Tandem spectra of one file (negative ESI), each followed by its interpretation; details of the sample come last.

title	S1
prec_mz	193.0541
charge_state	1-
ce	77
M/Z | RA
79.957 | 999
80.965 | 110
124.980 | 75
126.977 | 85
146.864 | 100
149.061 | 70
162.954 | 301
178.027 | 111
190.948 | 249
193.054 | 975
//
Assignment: No annotation. RT = 42 s

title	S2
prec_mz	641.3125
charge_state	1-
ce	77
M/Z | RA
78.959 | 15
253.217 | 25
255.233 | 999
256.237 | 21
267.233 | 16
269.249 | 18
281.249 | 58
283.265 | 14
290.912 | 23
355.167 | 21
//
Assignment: No confident match or formula. RT = 43 s

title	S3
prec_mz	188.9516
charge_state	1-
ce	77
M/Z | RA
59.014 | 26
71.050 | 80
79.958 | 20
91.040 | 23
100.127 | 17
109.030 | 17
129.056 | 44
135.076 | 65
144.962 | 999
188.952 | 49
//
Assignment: C7H3Cl2O2-; most likely C7H4Cl2O2 as [M-H]-. No structure assigned. Likely class: Benzene and substituted derivatives. Confidence 0.99. RT = 47 s.
Annotated peaks: 188.952 precursor; 144.962 C6H3Cl2- (CO2 lost)
Structure candidates for C7H4Cl2O2 [M-H]-, most likely first: 2,4-Dichlorobenzoic acid, O=C(O)c1ccc(Cl)cc1Cl (0.44); 2,6-dichlorobenzoic acid, O=C(O)c1c(Cl)cccc1Cl (0.11); 3,4-dichlorobenzoic acid, O=C(O)c1ccc(Cl)c(Cl)c1 (0.06); 2,5-dichlorobenzoic acid, O=C(O)c1cc(Cl)ccc1Cl (0.06); 2,3-dichlorobenzoic acid, O=C(O)c1cccc(Cl)c1Cl (0.04); none of these (0.29)

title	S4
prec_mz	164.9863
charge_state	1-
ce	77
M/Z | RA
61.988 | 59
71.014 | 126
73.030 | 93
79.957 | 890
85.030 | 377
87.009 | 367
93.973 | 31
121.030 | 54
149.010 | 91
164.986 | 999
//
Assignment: C4H5O5S-; most likely C4H6O5S as [M-H]-. No structure assigned. Confidence 0.98. RT = 48 s.
Annotated peaks: 164.986 precursor; 87.009 C3H3O3- (CH2O2S lost); 85.030 C4H5O2- (SO3 lost); 73.030 C3H5O2- (CO3S lost); 71.014 C3H3O2- (CH2O3S lost)
Structure candidates for C4H6O5S [M-H]-, most likely first: 2,3-dioxobutane-1-sulfonic acid, CC(=O)C(=O)CS(=O)(=O)O (0.35); none of these (0.65)

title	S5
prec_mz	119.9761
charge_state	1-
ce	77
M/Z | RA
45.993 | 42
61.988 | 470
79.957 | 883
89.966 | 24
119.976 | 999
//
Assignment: The ion is C2H2NO3S-. Confidence 0.99. RT = 48 s

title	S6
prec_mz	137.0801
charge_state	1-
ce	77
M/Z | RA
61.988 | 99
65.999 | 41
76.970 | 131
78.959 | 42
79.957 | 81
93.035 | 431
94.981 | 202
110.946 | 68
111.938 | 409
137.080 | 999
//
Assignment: Unknown. RT = 49 s

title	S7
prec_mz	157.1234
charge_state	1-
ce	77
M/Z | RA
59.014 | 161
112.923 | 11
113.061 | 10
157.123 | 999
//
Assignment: C9H17O2-; most likely C9H18O2 as [M-H]-. No structure assigned. Confidence 0.98. RT = 51 s.
Annotated peaks: 157.123 precursor; 113.061 C6H9O2- (C3H8 lost); 59.014 C2H3O2- (C7H14 lost)

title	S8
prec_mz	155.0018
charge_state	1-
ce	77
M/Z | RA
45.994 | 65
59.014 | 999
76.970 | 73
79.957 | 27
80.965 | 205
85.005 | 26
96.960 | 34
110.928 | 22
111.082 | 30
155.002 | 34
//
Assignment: Formula only (level 4): ion C3H7O5S-; adduct uncertain. RT = 51 s.
Annotated peaks: 155.002 precursor; 80.965 HO3S- (C3H6O2 lost); 76.970 CHO2S- (C2H6O3 lost); 59.014 C2H3O2- (CH4O3S lost)

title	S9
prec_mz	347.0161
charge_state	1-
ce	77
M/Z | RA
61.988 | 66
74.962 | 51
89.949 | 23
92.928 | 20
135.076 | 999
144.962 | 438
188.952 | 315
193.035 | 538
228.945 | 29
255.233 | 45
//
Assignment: Unassigned. RT = 53 s

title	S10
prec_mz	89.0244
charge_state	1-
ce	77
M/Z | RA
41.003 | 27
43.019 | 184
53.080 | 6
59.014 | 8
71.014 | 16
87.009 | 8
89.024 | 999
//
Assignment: The ion is C3H5O3-. Confidence 1.00. RT = 53 s.
Annotated peaks: 89.024 precursor; 71.014 C3H3O2- (H2O lost); 59.014 C2H3O2- (CH2O lost); 43.019 C2H3O- (CH2O2 lost); 41.003 C2HO- (CH4O2 lost)

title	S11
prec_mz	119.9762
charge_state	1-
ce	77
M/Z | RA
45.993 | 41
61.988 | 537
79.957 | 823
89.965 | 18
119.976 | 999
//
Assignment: The ion is C2H2NO3S-. Confidence 0.99. RT = 53 s

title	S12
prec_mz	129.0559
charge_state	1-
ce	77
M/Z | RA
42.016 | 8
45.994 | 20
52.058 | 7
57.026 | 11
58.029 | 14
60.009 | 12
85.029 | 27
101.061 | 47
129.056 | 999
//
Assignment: The ion is C6H9O3-. Likely class: Keto acids and derivatives. Confidence 1.00. RT = 56 s.
Annotated peaks: 129.056 precursor; 101.061 C5H9O2- (CO lost); 85.029 C4H5O2- (C2H4O lost)

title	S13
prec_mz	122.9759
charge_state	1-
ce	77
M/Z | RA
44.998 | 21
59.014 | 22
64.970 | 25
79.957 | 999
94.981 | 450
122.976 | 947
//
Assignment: C2H3O4S-; most likely C2H4O4S as [M-H]-. No structure assigned. Likely class: Organic sulfonic acids and derivatives. Confidence 1.00. RT = 57 s.
Annotated peaks: 122.976 precursor; 94.981 CH3O3S- (CO lost)
Structure candidates for C2H4O4S [M-H]-, most likely first: Sulfoacetaldehyde, O=CCS(=O)(=O)O (0.48); oxirane-2-sulfonic acid, O=S(=O)(O)C1CO1 (0.04); none of these (0.48)

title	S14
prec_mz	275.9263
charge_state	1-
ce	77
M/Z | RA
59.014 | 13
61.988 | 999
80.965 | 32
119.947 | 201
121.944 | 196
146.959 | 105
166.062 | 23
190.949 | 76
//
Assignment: No confident match or formula. RT = 57 s

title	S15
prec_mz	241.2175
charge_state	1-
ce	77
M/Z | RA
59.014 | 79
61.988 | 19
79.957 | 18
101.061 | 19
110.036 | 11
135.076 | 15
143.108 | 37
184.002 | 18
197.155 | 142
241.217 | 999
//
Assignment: The ion is C15H29O2-. Confidence 0.97. RT = 58 s.
Annotated peaks: 241.217 precursor; 197.155 C12H21O2- (C3H8 lost); 143.108 C8H15O2- (C7H14 lost); 101.061 C5H9O2- (C10H20 lost); 59.014 C2H3O2- (C13H26 lost)

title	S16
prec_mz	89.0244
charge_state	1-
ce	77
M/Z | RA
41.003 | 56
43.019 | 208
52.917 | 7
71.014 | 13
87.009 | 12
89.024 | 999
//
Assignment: The ion is C3H5O3-. Confidence 1.00. RT = 58 s.
Annotated peaks: 89.024 precursor; 71.014 C3H3O2- (H2O lost); 43.019 C2H3O- (CH2O2 lost); 41.003 C2HO- (CH4O2 lost)

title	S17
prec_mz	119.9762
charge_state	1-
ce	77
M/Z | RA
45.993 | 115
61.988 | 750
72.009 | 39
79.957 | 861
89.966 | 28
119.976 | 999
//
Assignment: The ion is C2H2NO3S-. Confidence 0.99. RT = 59 s.
Annotated peaks: 119.976 precursor; 72.009 C2H2NO2- (OS lost)

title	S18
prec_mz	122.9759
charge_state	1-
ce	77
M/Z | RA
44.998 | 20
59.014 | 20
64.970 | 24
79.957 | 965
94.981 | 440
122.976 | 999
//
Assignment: C2H3O4S-; most likely C2H4O4S as [M-H]-. No structure assigned. Likely class: Organic sulfonic acids and derivatives. Confidence 1.00. RT = 62 s.
Annotated peaks: 122.976 precursor; 94.981 CH3O3S- (CO lost)
Structure candidates for C2H4O4S [M-H]-, most likely first: Sulfoacetaldehyde, O=CCS(=O)(=O)O (0.48); oxirane-2-sulfonic acid, O=S(=O)(O)C1CO1 (0.04); none of these (0.48)

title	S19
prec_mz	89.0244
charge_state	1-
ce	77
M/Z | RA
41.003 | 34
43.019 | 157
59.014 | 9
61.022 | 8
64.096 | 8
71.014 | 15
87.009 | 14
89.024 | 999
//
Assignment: The ion is C3H5O3-. Confidence 1.00. RT = 63 s.
Annotated peaks: 89.024 precursor; 71.014 C3H3O2- (H2O lost); 59.014 C2H3O2- (CH2O lost); 43.019 C2H3O- (CH2O2 lost); 41.003 C2HO- (CH4O2 lost)

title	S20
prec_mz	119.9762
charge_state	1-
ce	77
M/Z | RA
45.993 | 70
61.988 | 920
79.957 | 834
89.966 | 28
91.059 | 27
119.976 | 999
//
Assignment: The ion is C2H2NO3S-. Confidence 0.99. RT = 64 s

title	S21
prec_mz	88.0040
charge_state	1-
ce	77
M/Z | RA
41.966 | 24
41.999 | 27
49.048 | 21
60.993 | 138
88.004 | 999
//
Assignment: The ion is C2H2NO3-. Likely class: Carboxylic acids and derivatives. Confidence 1.00. RT = 64 s.
Annotated peaks: 88.004 precursor; 60.993 CHO3- (HCN lost); 41.999 CNO- (CH2O2 lost)

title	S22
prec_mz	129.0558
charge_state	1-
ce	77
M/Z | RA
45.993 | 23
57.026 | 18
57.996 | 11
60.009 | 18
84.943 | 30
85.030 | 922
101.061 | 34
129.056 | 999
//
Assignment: The ion is C6H9O3-. Confidence 1.00. RT = 65 s.
Annotated peaks: 129.056 precursor; 85.030 C4H5O2- (C2H4O lost)

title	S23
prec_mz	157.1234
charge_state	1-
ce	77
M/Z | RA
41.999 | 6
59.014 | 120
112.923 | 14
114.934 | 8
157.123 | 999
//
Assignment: C9H17O2-; most likely C9H18O2 as [M-H]-. No structure assigned. Confidence 0.98. RT = 65 s.
Annotated peaks: 157.123 precursor; 59.014 C2H3O2- (C7H14 lost)
Structure candidates for C9H18O2 [M-H]-, most likely first: Heptyl acetate, CCCCCCCOC(C)=O (0.17); 3-ethyl-3,4-dimethylpentanoic acid, CCC(C)(CC(=O)O)C(C)C (0.06); 3,5,5-trimethyl-hexanoic acid, CC(CC(=O)O)CC(C)(C)C (0.05); none of these (0.72)

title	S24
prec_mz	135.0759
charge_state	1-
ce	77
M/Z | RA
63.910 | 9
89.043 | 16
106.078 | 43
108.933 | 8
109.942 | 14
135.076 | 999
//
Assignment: Unknown. RT = 67 s

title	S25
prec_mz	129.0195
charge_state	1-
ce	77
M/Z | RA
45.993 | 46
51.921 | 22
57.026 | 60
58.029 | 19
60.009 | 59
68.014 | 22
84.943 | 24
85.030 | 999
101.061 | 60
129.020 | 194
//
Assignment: C5H5O4-; most likely C5H6O4 as [M-H]-. No structure assigned. Confidence 1.00. RT = 67 s.
Annotated peaks: 129.020 precursor; 85.030 C4H5O2- (CO2 lost)
Structure candidates for C5H6O4 [M-H]-, most likely first: Itaconic acid, C=C(CC(=O)O)C(=O)O (0.34); none of these (0.66)

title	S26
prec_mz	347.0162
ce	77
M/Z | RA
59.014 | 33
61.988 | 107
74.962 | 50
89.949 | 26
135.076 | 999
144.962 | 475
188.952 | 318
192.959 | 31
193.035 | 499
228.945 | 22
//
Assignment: Unknown. RT = 68 s

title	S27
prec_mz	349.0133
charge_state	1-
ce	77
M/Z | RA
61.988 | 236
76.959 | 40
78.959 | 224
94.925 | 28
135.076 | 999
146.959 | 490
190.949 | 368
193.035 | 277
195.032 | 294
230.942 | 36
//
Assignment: Not annotated. RT = 68 s

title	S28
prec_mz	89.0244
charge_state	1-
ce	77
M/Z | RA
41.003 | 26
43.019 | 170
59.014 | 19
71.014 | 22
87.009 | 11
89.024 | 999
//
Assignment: The ion is C3H5O3-. Confidence 1.00. RT = 68 s.
Annotated peaks: 89.024 precursor; 71.014 C3H3O2- (H2O lost); 59.014 C2H3O2- (CH2O lost); 43.019 C2H3O- (CH2O2 lost); 41.003 C2HO- (CH4O2 lost)

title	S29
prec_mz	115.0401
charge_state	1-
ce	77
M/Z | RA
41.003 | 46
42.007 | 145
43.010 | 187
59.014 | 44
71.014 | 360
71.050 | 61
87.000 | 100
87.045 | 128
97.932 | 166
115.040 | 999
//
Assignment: The ion is C5H7O3-. Confidence 1.00. RT = 69 s.
Annotated peaks: 115.040 precursor; 87.045 C4H7O2- (CO lost); 71.050 C4H7O- (CO2 lost); 71.014 C3H3O2- (C2H4O lost); 59.014 C2H3O2- (C3H4O lost); 41.003 C2HO- (C3H6O2 lost)

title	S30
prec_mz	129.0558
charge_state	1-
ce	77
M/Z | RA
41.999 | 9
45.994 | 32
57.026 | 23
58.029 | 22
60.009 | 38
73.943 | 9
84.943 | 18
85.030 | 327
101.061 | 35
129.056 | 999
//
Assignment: The ion is C6H9O3-. Confidence 1.00. RT = 69 s.
Annotated peaks: 129.056 precursor; 101.061 C5H9O2- (CO lost); 85.030 C4H5O2- (C2H4O lost)

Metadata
Organism: Mus musculus
Mass spectrometer: Thermo orbitrap exploris 240
Material: differentiated brown adipocytes
Treatment: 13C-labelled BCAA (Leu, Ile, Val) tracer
Time: 6 h
Genotype: MBC knockout
Sample: Cell; chromatography: HILIC; ACQUITY UPLC BEH Amide (100 × 2.1mm, 1.7um)
Project: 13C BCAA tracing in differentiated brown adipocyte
